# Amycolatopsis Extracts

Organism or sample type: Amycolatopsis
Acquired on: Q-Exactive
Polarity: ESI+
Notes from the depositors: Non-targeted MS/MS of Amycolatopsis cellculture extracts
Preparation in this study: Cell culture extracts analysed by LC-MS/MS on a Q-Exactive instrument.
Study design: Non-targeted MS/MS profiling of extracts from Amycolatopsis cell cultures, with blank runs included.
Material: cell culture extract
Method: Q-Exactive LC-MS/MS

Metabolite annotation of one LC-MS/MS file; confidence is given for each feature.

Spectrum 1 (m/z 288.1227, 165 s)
133.0648 3
147.0806 3
159.0805 3
173.0963 5 C12H13O+
175.0755 80 C11H11O2+
183.0805 5 C13H11O+
187.0755 7 C12H11O2+
191.0702 4 C11H11O3+
197.0960 3
201.0549 3
201.0909 8 C13H13O2+
203.0703 44 C12H11O3+
211.0755 12 C14H11O2+
215.0709 7 C13H11O3+
215.1066 7 C14H15O2+
224.1072 7 C15H14NO+
225.0912 25 C15H13O2+
227.1069 7 C15H15O2+
228.1018 3
229.0529 5
229.0861 51 C14H13O3+
243.1017 22 C15H15O3+
247.0602 3
252.1019 19 C16H14NO2+
253.0860 100 C16H13O3+
270.1123 94 C16H16NO3+
271.0963 83 C16H15O4+
288.1214 11 C16H18NO4+ (precursor)
ID: Ion formula C16H18NO4+; adduct and structure open. (p = 1.00)

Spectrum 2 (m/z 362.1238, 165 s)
197.0599 5 C13H9O2+
199.0754 8 C13H11O2+
201.0547 18 C12H9O3+
209.0598 10 C14H9O2+
213.0555 2
215.0705 13 C13H11O3+
217.0858 4
223.0757 65 C15H11O2+
225.0549 20 C14H9O3+
225.0891 4
227.0705 27 C14H11O3+
241.0860 25 C15H13O3+
242.0808 2
243.0652 100 C14H11O4+
244.0967 2
245.0810 11 C14H13O4+
251.0703 34 C16H11O3+
260.0912 5 C14H14NO4+
268.0968 12 C16H14NO3+
269.0806 22 C16H13O4+
284.0918 2
286.1071 39 C16H16NO4+
301.0705 5 C16H13O6+
303.0854 4 C16H15O6+
318.0971 6 C16H16NO6+
326.1030 2
ID: Ion C18H20NO7+, likely [M+H]+ of C18H19NO7; structure open. (p = 0.97)

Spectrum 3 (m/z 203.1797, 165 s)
79.0546 2 C6H7+
81.0701 12 C6H9+
91.0544 3 C7H7+
93.0700 13 C7H9+
95.0856 22 C7H11+
105.0700 14 C8H9+
107.0856 39 C8H11+
109.1013 23 C8H13+
119.0857 12 C9H11+
121.1013 7 C9H13+
123.1171 5 C9H15+
130.0651 1
133.1012 12 C10H13+
135.1167 2 C10H15+
147.1169 35 C11H15+
159.1173 1
161.1327 10 C12H17+
168.0371 1
175.1484 6 C13H19+
203.1797 100 C15H23+ (precursor)
ID: Ion formula C15H23+; adduct and structure open. (p = 1.00)

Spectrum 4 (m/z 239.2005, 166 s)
81.0701 24 C6H9+
83.0858 4
89.0598 9
93.0699 11 C7H9+
95.0857 100 C7H11+
105.0336 6
105.0702 20 C8H9+
107.0856 22 C8H11+
109.1014 34 C8H13+
119.0857 27 C9H11+
121.1013 16 C9H13+
123.0807 5 C8H11O+
123.1169 76 C9H15+
133.0863 5
133.1011 16
135.1166 13 C10H15+
147.1170 48
149.1328 23 C11H17+
161.1328 20 C12H17+
163.0755 7
163.1488 11 C12H19+
165.1272 8 C11H17O+
175.1484 6 C13H19+
177.1643 11 C13H21+
203.1797 92 C15H23+
221.1291 7
221.1904 44 C15H25O+
239.1993 20 C15H27O2+ (precursor)
ID: Ion C15H27O2+, likely [M+H]+ of C15H26O2; structure open. (p = 0.95)

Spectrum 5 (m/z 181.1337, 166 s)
121.0762 1 C7H9N2+
122.0839 13 C7H10N2+•
138.0789 6 C7H10N2O+•
139.0867 5 C7H11N2O+
149.1076 1
163.1232 17 C10H15N2+
164.1310 1
181.1337 100 C10H17N2O+ (precursor)
ID: Ion C10H17N2O+, likely [M+H]+ of C10H16N2O; structure open. (p = 0.96)

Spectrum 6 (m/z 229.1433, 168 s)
79.0545 10 C6H7+
81.0701 58 C6H9+
91.0543 6 C7H7+
93.0700 10 C7H9+
95.0857 4 C7H11+
99.0805 18 C6H11O+
105.0701 12 C8H9+
107.0857 21 C8H11+
109.1013 89 C8H13+
111.0442 7 C6H7O2+
113.0599 4 C6H9O2+
119.0856 9 C9H11+
121.1013 23 C9H13+
123.1168 7 C9H15+
129.0547 16 C6H9O3+
133.1013 42 C10H13+
135.1168 10 C10H15+
139.1119 31 C9H15O+
147.1169 15 C11H15+
151.1118 14 C10H15O+
163.1122 5 C11H15O+
169.1225 14 C10H17O2+
175.1118 11 C12H15O+
181.1227 8 C11H17O2+
193.1224 18 C12H17O2+
199.1330 100 C11H19O3+
211.1333 9 C12H19O3+
229.1427 36 C12H21O4+ (precursor)
ID: Ion C12H21O4+, likely [M+H]+ of C12H20O4; structure open. (p = 0.84)

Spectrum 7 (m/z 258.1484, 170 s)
93.0699 2
95.0856 3
107.0853 4
109.1013 2
135.1169 6 C10H15+
143.0854 2
145.1014 2
157.0651 2
159.0805 7 C11H11O+
163.1118 4 C11H15O+
171.0806 100 C12H11O+
181.1226 3
195.1169 89 C15H15+
213.1277 37 C15H17O+
223.1117 2
241.1224 71 C16H17O2+
258.1497 5 C16H20NO2+ (precursor)
ID: Ion formula C16H20NO2+; adduct and structure open. (p = 0.95)

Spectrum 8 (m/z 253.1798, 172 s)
81.0702 4 C6H9+
83.0859 3 C6H11+
93.0700 10 C7H9+
95.0857 4 C7H11+
105.0700 9 C8H9+
107.0858 5 C8H11+
109.1012 3 C8H13+
119.0856 13 C9H11+
121.0649 3
121.1014 6 C9H13+
133.1013 14 C10H13+
135.1168 5 C10H15+
137.1324 3 C10H17+
139.0754 32 C8H11O2+
147.1169 100 C11H15+
149.1326 2 C11H17+
151.0758 2 C9H11O2+
153.0909 3 C9H13O2+
161.1329 3 C12H17+
165.0914 4 C10H13O2+
175.1483 32 C13H19+
179.1067 6 C11H15O2+
189.1641 6
193.1224 17 C12H17O2+
195.1380 4 C12H19O2+
217.1589 6
235.1695 25 C15H23O2+
253.1808 7 C15H25O3+ (precursor)
ID: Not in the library, but it fragments like b-Caryophyllene oxide (C=C1CCC2OC2(C)CCC2C1CC2(C)C) offset by +31.9898 = +O2. Likely C15H24O3, observed as [M+H]+. The scaffold is a hypothesis.

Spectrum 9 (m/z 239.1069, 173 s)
81.0701 15 C6H9+
89.0598 30
95.0494 13 C6H7O+
95.0856 16
103.0542 76 C8H7+
105.0336 12 C7H5O+
107.0856 15 C8H11+
109.1013 18
119.0857 13 C9H11+
121.0647 13 C8H9O+
121.1009 12
123.1170 23
131.0492 71 C9H7O+
147.1171 13
157.0654 14 C11H9O+
163.0753 16 C10H11O2+
165.0546 24
178.0780 25 C14H10+•
179.1185 15
193.1014 83 C15H13+
209.0967 13 C15H13O+
211.1121 81 C15H15O+
221.0969 100 C16H13O+
221.1154 13
221.1299 16
221.1906 13
224.0837 49 C15H12O2+•
239.1067 97 C16H15O2+ (precursor)
ID: Ion formula C16H15O2+; adduct and structure open. (p = 1.00)

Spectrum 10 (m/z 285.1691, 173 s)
81.0701 9 C6H9+
91.0543 8 C7H7+
95.0859 9 C7H11+
97.0648 10 C6H9O+
105.0700 7 C8H9+
107.0858 7 C8H11+
109.1012 59 C8H13+
119.0857 9 C9H11+
121.0647 8 C8H9O+
123.0801 8 C8H11O+
123.1168 9 C9H15+
125.0231 29 C6H5O3+
133.1014 19 C10H13+
141.0547 60 C7H9O3+
147.1169 18 C11H15+
153.0547 31 C8H9O3+
153.0913 9 C9H13O2+
175.1479 8 C13H19+
185.1325 8 C14H17+
193.1219 18 C12H17O2+
195.1007 7 C11H15O3+
203.1434 34 C14H19O+
231.1384 20 C15H19O2+
249.1482 88 C15H21O3+
267.1127 24
267.1584 84 C15H23O4+
268.1445 16
285.1685 100 C15H25O5+ (precursor)
ID: Ion formula C15H25O5+; adduct and structure open. (p = 0.99)

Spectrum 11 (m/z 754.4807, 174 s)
87.0442 8 C4H7O2+
89.0598 100 C4H9O2+
89.9780 5
91.9274 5
103.0754 97 C5H11O2+
122.0495 4
133.0860 69 C6H13O3+
147.1016 42 C7H15O3+
177.1122 12 C8H17O4+
221.1384 6 C10H21O5+
668.6304 6
ID: Ion C33H72NO17+, likely [M+NH4]+ of C33H68O17; structure open. Class: Organooxygen compounds. (p = 0.93).
Ranked candidates for C33H68O17 [M+NH4]+: COCCOCCOCCOCCOCCOCCOCCOCCOCCOCCOCCOCCOCCOCCOCCOCCO (48%); other (52%)

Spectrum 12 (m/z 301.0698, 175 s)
151.0727 3
165.0887 11
189.0547 15 C11H9O3+
195.0988 3
217.0499 100 C12H9O4+
223.1121 4
243.0291 4
259.0601 24 C14H11O5+
265.1221 3
283.0601 7 C16H11O5+
301.0705 24 C16H13O6+ (precursor)
ID: Ion formula C16H13O6+; adduct and structure open. (p = 1.00)

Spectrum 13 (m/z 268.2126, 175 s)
83.0858 5 C6H11+
86.0966 31
89.0598 100 C4H9O2+
101.0962 13 C6H13O+
105.0698 6 C8H9+
107.0704 4 C4H11O3+
107.0856 2
109.1013 3
114.0915 3
119.0855 3
121.1012 4
133.0860 37 C6H13O3+
145.1012 3
145.1224 20 C8H17O2+
147.1169 4
151.0965 4
154.1590 6 C10H20N+
177.1123 10
182.1540 8 C11H20NO+
187.1476 5
189.1486 3
195.1227 16 C8H19O5+
199.1808 9
227.1757 62
233.1530 3
250.1816 5
251.1853 76 C12H27O5+
ID: Ion formula C12H30NO5+; adduct and structure open. Class: Organooxygen compounds. (p = 1.00)

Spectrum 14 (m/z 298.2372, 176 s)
81.0701 5 C6H9+
97.0649 6 C6H9O+
107.0856 8 C8H11+
109.0649 16 C7H9O+
109.1014 9 C8H13+
111.0803 3
119.0854 6 C9H11+
121.1013 8 C9H13+
125.0963 7 C8H13O+
127.0753 3
127.1117 3
133.1011 5 C10H13+
135.1169 3
147.1169 3
153.0910 3
157.1015 4
159.1170 11 C12H15+
165.1277 3
173.1320 4
175.1124 4
175.1482 9
177.1275 19
189.1637 7 C14H21+
199.1479 7 C15H19+
217.1589 28 C15H21O+
235.1694 100 C15H23O2+
253.1800 3
298.2380 12 C17H32NO3+ (precursor)
ID: Ion C17H32NO3+, likely [M+NH4]+ of C17H28O3; structure open. (p = 0.95)

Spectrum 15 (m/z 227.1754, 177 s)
86.0966 100 C5H12N+
98.0966 3
114.0914 12 C6H12NO+
154.1591 31 C10H20N+
182.1541 26 C11H20NO+
184.0996 72
185.1077 5
199.1806 25 C11H23N2O+
227.1754 80 C12H23N2O2+ (precursor)
ID: Ion C12H23N2O2+, likely [M+H]+ of C12H22N2O2; structure open. (p = 0.97).
Ranked candidates: Cyclo(L-leucyl-leucyl), CC(C)CC1NC(=O)C(CC(C)C)NC1=O as [M+H]+ (45%); Cyclo-(Leu-Ile), CCC(C)C1N=C(O)C(CC(C)C)N=C1O as [M+H]+ (8%); cyclo(L-isoleucyl-isoleucyl), CCC(C)C1NC(=O)C(C(C)CC)NC1=O as [M+H]+ (5%); Leucylleucine, CC(C)CC(N)C(=O)NC(CC(C)C)C(=O)O as [M+H-H2O]+ (4%); other (38%)

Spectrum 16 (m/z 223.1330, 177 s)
79.0545 7 C6H7+
81.0701 11 C6H9+
83.0129 12 C4H3O2+
83.0493 5 C5H7O+
83.0857 10 C6H11+
93.0700 13 C7H9+
95.0855 7 C7H11+
97.0648 9 C6H9O+
97.1014 6 C7H13+
107.0856 9 C8H11+
111.0440 10 C6H7O2+
121.1012 20 C9H13+
125.0235 29 C6H5O3+
125.0965 6 C8H13O+
137.0597 7 C8H9O2+
139.1117 16 C9H15O+
140.0461 5 C7H8O3+•
141.0547 23 C7H9O3+
149.0237 11
149.0962 6 C10H13O+
149.1327 16 C11H17+
153.0549 23 C8H9O3+
167.1069 15 C10H15O2+
177.1033 9
177.1265 10 C12H17O+
185.1174 30 C10H17O3+
205.1216 5 C13H17O2+
223.1329 100 C13H19O3+ (precursor)
ID: Ion formula C13H19O3+; adduct and structure open. (p = 1.00)

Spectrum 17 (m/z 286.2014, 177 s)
121.1013 2
141.0545 3
145.1015 3
147.1169 6 C11H15+
149.1325 4
153.0544 3
163.1118 2
167.1072 3
177.1274 3
185.1176 6 C10H17O3+
202.0580 3
205.1590 13 C14H21O+
223.1332 100 C13H19O3+
233.1537 5 C15H21O2+
241.1435 21 C13H21O4+
251.1643 10 C15H23O3+
269.1744 3
ID: Ion formula C15H28NO4+; adduct and structure open. (p = 0.97)

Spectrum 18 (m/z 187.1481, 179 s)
79.0544 2
81.0701 7 C6H9+
88.0218 1
91.0543 4 C7H7+
93.0700 6 C7H9+
95.0857 5 C7H11+
105.0700 9 C8H9+
107.0856 5 C8H11+
117.0699 4 C9H9+
119.0856 7 C9H11+
130.0779 1
131.0856 36 C10H11+
143.0859 2 C11H11+
144.0935 1
145.1013 49 C11H13+
157.1017 2
158.1093 2
159.1171 13 C12H15+
163.9404 1
172.1249 4
187.1483 100 C14H19+ (precursor)
ID: Ion formula C14H19+; adduct and structure open. (p = 1.00)

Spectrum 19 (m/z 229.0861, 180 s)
100.0758 2
145.0648 2 C10H9O+
153.0705 1 C12H9+
155.0857 2
158.0725 1
159.0806 1 C11H11O+
160.0520 1
165.0701 2 C13H9+
173.0599 11 C11H9O2+
173.0962 4 C12H13O+
183.0807 6 C13H11O+
185.0598 1 C12H9O2+
186.0679 1
187.0756 3 C12H11O2+
193.0646 1 C14H9O+
199.0749 1 C13H11O2+
201.0912 23 C13H13O2+
211.0754 9 C14H11O2+
214.0558 1
229.0860 100 C14H13O3+ (precursor)
ID: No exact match. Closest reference: 8-hydroxy-3-(4-oxopentyl)-3,4-dihydroisochromen-1-one, CC(=O)CCCC1Cc2cccc(O)c2C(=O)O1 ([M+H-2H2O]+ 213.0910), shifted by +15.9949 (+O). Ion formula C14H13O3+. Reads as an extra oxygen (hydroxylated or oxidized form). The link is tentative.

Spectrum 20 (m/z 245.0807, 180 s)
85.0285 3
120.0814 5
143.0857 4 C11H11+
153.0697 4
157.0651 5 C11H9O+
160.0517 4
171.0807 29 C12H11O+
173.0601 3
175.0751 3
181.0652 27 C13H9O+
185.0596 15 C12H9O2+
187.0756 3
188.0833 4
199.0756 100 C13H11O2+
200.1647 5
201.1487 5
203.0701 4
209.0599 4
217.0866 24 C13H13O3+
227.0707 70 C14H11O3+
227.1072 5
245.0810 66 C14H13O4+ (precursor)
ID: Ion formula C14H13O4+; adduct and structure open. May be an in-source fragment. (p = 1.00)

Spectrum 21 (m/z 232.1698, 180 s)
81.0701 9 C6H9+
91.0543 5 C7H7+
93.0700 5 C7H9+
95.0856 10 C7H11+
105.0700 22 C8H9+
107.0857 13 C8H11+
109.1013 5 C8H13+
117.0701 4 C9H9+
119.0857 11 C9H11+
124.0759 3
131.0857 31 C10H11+
133.1013 26 C10H13+
145.0650 6 C10H9O+
145.1013 27 C11H13+
147.1170 7 C11H15+
150.0916 4
159.0806 4
159.1170 6 C12H15+
161.1326 4
162.0916 6 C10H12NO+
173.0965 4
173.1327 5 C13H17+
176.1072 7 C11H14NO+
187.1484 100 C14H19+
189.1640 33 C14H21+
197.1325 3
215.1435 21 C15H19O+
232.1699 56 C15H22NO+ (precursor)
ID: Ion formula C15H22NO+; adduct and structure open. (p = 1.00)

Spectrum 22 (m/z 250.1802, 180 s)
81.0701 23 C6H9+
91.0543 12 C7H7+
93.0700 12 C7H9+
95.0493 6
95.0856 21 C7H11+
105.0700 43 C8H9+
107.0856 34 C8H11+
109.1013 9 C8H13+
117.0700 10 C9H9+
119.0856 20 C9H11+
121.1012 7 C9H13+
131.0856 57 C10H11+
133.1013 59 C10H13+
145.0650 9
145.1013 49 C11H13+
147.1169 10 C11H15+
149.0962 10
159.0808 7
159.1170 10 C12H15+
161.1327 5 C12H17+
162.0915 5 C10H12NO+
173.1326 7 C13H17+
176.1071 7 C11H14NO+
177.0911 11 C11H13O2+
187.1483 100 C14H19+
189.1639 38
215.1434 14 C15H19O+
232.1698 8 C15H22NO+
ID: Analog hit: 8a-methyl-3,5-dimethylidene-dodecahydronaphtho[2,3-b]furan-2-one | C=C1C(=O)OC2CC3(C)CCCC(=C)C3CC12 | [M+H]+ | delta +17.0265 | +H3N. That gives C15H24NO2+. The formula is firmer than the structure.
